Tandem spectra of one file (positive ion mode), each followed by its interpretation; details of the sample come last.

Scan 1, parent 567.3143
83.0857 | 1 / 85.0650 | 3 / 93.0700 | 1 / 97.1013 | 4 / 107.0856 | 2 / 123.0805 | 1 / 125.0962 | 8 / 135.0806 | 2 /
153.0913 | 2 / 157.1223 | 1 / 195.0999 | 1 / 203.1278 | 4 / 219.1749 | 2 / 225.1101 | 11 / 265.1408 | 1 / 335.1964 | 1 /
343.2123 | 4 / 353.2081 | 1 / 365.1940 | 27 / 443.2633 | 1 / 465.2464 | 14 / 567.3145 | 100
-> Likely formula C28H48O10 ([M+Na]+, ion C28H48NaO10+). This ion alone may not settle the call. (p = 0.93). It comes off at 10.8 min.
Fragment ions: 567.3145: C28H48NaO10+ precursor; 465.2464: C23H38NaO8+; 365.1940: C18H30NaO6+; 343.2123: C18H31O6+; 265.1408: C13H22NaO4+; 225.1101: C10H18NaO4+; 219.1749: C15H23O+; 203.1278: C10H19O4+; 153.0913: C9H13O2+; 135.0806: C9H11O+; 125.0962: C8H13O+; 107.0856: C8H11+; 97.1013: C7H13+; 85.0650: C5H9O+; 83.0857: C6H11+

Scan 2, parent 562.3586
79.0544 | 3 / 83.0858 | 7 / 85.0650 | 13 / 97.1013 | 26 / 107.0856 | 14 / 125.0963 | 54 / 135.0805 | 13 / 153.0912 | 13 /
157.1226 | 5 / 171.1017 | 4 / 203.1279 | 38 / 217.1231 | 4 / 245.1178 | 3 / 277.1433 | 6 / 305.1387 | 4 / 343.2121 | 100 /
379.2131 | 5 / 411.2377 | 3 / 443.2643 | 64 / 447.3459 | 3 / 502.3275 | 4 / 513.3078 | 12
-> Likely formula C28H48O10 ([M+NH4]+, ion C28H52NO10+). Class: Glycerolipids. (p = 1.00). It comes off at 10.8 min.
Fragment ions: 513.3078: C27H45O9+ (CH7NO lost); 443.2643: C23H39O8+; 343.2121: C18H31O6+; 277.1433: C16H21O4+; 217.1231: C14H17O2+; 203.1279: C10H19O4+; 157.1226: C9H17O2+; 153.0912: C9H13O2+; 135.0805: C9H11O+; 125.0963: C8H13O+; 107.0856: C8H11+; 97.1013: C7H13+; 85.0650: C5H9O+; 83.0858: C6H11+

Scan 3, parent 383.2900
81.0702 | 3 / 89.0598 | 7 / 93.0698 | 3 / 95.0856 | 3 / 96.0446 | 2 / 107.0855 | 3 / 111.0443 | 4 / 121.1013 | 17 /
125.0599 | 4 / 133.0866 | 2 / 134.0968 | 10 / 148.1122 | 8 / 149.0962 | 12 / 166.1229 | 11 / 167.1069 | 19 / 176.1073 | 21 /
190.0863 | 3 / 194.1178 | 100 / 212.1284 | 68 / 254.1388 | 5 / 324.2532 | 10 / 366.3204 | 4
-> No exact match. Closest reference: a known compound, CC(=O)OCCc1ccc(OCC(O)CNC(C)(C)C)cc1 ([M+NH4]+ 327.2278), shifted by +56.0626 (+C4H8). So [M+NH4]+ of C21H35NO4. The formula is firmer than the structure. It comes off at 10.9 min.
Fragment ions: 324.2532: C19H34NO3+ (C2H5NO lost); 212.1284: C11H18NO3+; 194.1178: C11H16NO2+; 176.1073: C11H14NO+; 167.1069: C10H15O2+; 166.1229: C10H16NO+; 149.0962: C10H13O+; 148.1122: C10H14N+; 134.0968: C9H12N+; 125.0599: C7H9O2+; 121.1013: C9H13+; 111.0443: C6H7O2+; 107.0855: C8H11+; 96.0446: C5H6NO+; 95.0856: C7H11+; 93.0698: C7H9+; 81.0702: C6H9+

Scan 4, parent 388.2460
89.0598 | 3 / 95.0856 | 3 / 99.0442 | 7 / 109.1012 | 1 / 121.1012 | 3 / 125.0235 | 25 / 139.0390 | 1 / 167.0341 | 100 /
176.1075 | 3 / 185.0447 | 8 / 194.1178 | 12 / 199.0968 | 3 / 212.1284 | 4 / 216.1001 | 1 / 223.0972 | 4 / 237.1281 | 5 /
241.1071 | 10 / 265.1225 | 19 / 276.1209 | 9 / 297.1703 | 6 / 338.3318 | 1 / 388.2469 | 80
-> Likely formula C21H35NO4 ([M+Na]+, ion C21H35NNaO4+). This ion alone may not settle the call. (p = 0.91). It comes off at 10.9 min.
Fragment ions: 388.2469: C21H35NNaO4+ precursor; 276.1209: C13H19NNaO4+; 223.0972: C12H15O4+; 212.1284: C11H18NO3+; 194.1178: C11H16NO2+; 167.0341: C8H7O4+; 125.0235: C6H5O3+; 99.0442: C5H7O2+

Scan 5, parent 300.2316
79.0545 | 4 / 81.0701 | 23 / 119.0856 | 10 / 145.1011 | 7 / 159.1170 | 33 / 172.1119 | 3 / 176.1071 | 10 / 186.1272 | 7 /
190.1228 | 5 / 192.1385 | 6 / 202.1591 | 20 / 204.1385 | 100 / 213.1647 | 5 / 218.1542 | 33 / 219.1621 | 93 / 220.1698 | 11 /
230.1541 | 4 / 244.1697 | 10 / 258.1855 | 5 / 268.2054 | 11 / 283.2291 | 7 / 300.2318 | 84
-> The ion is best explained as C20H30NO+. It comes off at 10.9 min.
Fragment ions: 300.2318: C20H30NO+ precursor; 268.2054: C19H26N+ (CH4O lost); 258.1855: C17H24NO+ (C3H6 lost); 244.1697: C16H22NO+ (C4H8 lost); 220.1698: C14H22NO+ (C6H8 lost); 219.1621: C14H21NO+•; 218.1542: C14H20NO+ (C6H10 lost); 213.1647: C16H21+ (C4H9NO lost); 204.1385: C13H18NO+ (C7H12 lost); 202.1591: C14H20N+ (C6H10O lost); 192.1385: C12H18NO+; 190.1228: C12H16NO+; 186.1272: C13H16N+; 176.1071: C11H14NO+; 159.1170: C12H15+; 145.1011: C11H13+; 119.0856: C9H11+; 81.0701: C6H9+

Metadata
Sample origin: Pseudo-nitzschia delicatissima
Mass spectrometer: Q-Exactive
Material: culture dissolved organic matter
Extract: filtered (DOM)
Title: Pseudonitzschia Metabolomes
MassIVE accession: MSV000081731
